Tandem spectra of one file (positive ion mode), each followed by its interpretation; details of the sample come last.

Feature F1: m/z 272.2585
{"m_z": [62.059, 69.069, 71.086, 72.089, 74.034, 85.100, 102.053, 102.092, 104.071, 104.113, 105.074, 106.085, 238.191, 272.258], "abundance": [3, 3, 29, 6, 1, 2, 2, 2, 65, 2, 2, 2, 2, 100], "label": ["C2H8NO+", "C5H9+", "C5H11+", "", "", "", "", "", "C4H10NO2+", "", "", "", "", "C16H34NO2+ (precursor)"]}
Annotation: Composition C16H34NO2+; not identified further. Elutes at 1051 s.
Possible structures for C16H33NO2 [M+H]+ (probability): 30% 2-(Dodecyldimethylammonio)acetate, CCCCCCCCCCCC[N+](C)(C)CC(=O)[O-] | 70% other

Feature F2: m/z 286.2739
{"m_z": [62.059, 70.065, 71.085, 85.101, 88.076, 88.116, 89.079, 102.091, 106.087, 106.129, 244.263, 268.263, 270.279, 271.283], "abundance": [2, 51, 34, 7, 100, 3, 4, 22, 74, 2, 7, 4, 53, 10], "label": ["", "", "C5H11+", "C6H13+", "", "", "", "", "", "", "C15H34NO+ (C2H2O lost)", "C17H34NO+ (H2O lost)", "", ""]}
Annotation: Composition C17H36NO2+; not identified further. Elutes at 1038 s.

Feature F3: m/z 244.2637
{"m_z": [62.060, 62.094, 71.086, 72.089, 85.102, 141.901, 158.901, 226.253, 227.255, 244.264], "abundance": [50, 2, 25, 3, 17, 1, 1, 17, 4, 100], "label": ["C2H8NO+", "", "C5H11+", "", "C6H13+", "", "", "C15H32N+ (H2O lost)", "", "C15H34NO+ (precursor)"]}
Annotation: Ion C15H34NO+, likely [M+H]+ of C15H33NO; structure open. Elutes at 1035 s.
Possible structures for C15H33NO [M+H]+ (probability): 14% 2-(tridecan-2-ylamino)ethanol, CCCCCCCCCCCC(C)NCCO | 86% other

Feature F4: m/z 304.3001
{"m_z": [72.081, 91.055, 91.095, 92.058, 160.989, 212.238, 213.241, 256.259, 304.300], "abundance": [3, 100, 3, 6, 3, 34, 5, 2, 66], "label": ["", "C7H7+", "", "", "", "C14H30N+ (C7H8 lost)", "", "", "C21H38N+ (precursor)"]}
Annotation: [M]+ of C21H38N: Benzododecinium, CCCCCCCCCCCC[N+](C)(C)Cc1ccccc1, or an isomer much like it. Elutes at 1065 s.
Possible structures for C21H38N [M]+ (probability): 96% Benzododecinium, CCCCCCCCCCCC[N+](C)(C)Cc1ccccc1 | 4% other

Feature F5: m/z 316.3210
{"m_z": [70.065, 71.085, 72.089, 85.101, 86.104, 88.076, 89.078, 106.086, 107.020, 107.091, 116.070, 165.022, 255.250, 316.320], "abundance": [16, 40, 4, 7, 3, 23, 2, 79, 2, 5, 3, 2, 7, 100], "label": ["", "C5H11+", "", "C6H13+", "", "", "", "", "", "", "", "", "", "C19H42NO2+ (precursor)"]}
Annotation: Composition C19H42NO2+; not identified further. Elutes at 1062 s.

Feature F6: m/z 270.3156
{"m_z": [62.060, 71.085, 104.069, 122.951, 149.104, 156.174, 158.190, 160.195, 197.079, 202.108, 202.143, 217.157, 226.903, 270.315], "abundance": [1, 2, 2, 1, 1, 2, 12, 1, 1, 1, 1, 1, 1, 100], "label": ["", "C5H11+", "", "", "", "C10H22N+", "C10H24N+", "", "", "", "", "", "", "C18H40N+ (precursor)"]}
Annotation: Composition C18H40N+; not identified further. Elutes at 1044 s.

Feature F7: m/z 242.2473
{"m_z": [62.060, 70.065, 71.086, 83.086, 85.101, 141.163, 224.237, 226.251], "abundance": [100, 3, 66, 3, 25, 2, 3, 2], "label": ["C2H8NO+", "", "C5H11+", "", "C6H13+", "", "", ""]}
Annotation: Composition C15H32NO+; not identified further. Elutes at 1019 s.
Possible structures for C15H31NO [M+H]+ (probability): 13% 2-(tridec-1-enylamino)ethanol, CCCCCCCCCCCC=CNCCO | 87% other

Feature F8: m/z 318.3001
{"m_z": [70.064, 88.024, 102.092, 123.112, 137.999, 216.027, 217.120, 256.263, 257.267, 258.270, 261.132, 301.991, 316.176, 318.301], "abundance": [13, 11, 12, 7, 27, 17, 8, 96, 12, 11, 16, 6, 14, 100], "label": ["C4H8N+", "", "C5H12NO+", "", "", "", "", "C16H34NO+ (C2H6O2 lost)", "", "", "", "", "", "C18H40NO3+ (precursor)"]}
Annotation: Composition C18H40NO3+; not identified further. Elutes at 1000 s.

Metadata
Source: Homo sapiens
Mass spectrometer: 6540 Q-TOF LC/MS
Time: 16 h
Treatment: anti-CD3/CD28 antibodies
Material: MAIT cells (CD161+ TCR Va7.2+), intracellular extract
Data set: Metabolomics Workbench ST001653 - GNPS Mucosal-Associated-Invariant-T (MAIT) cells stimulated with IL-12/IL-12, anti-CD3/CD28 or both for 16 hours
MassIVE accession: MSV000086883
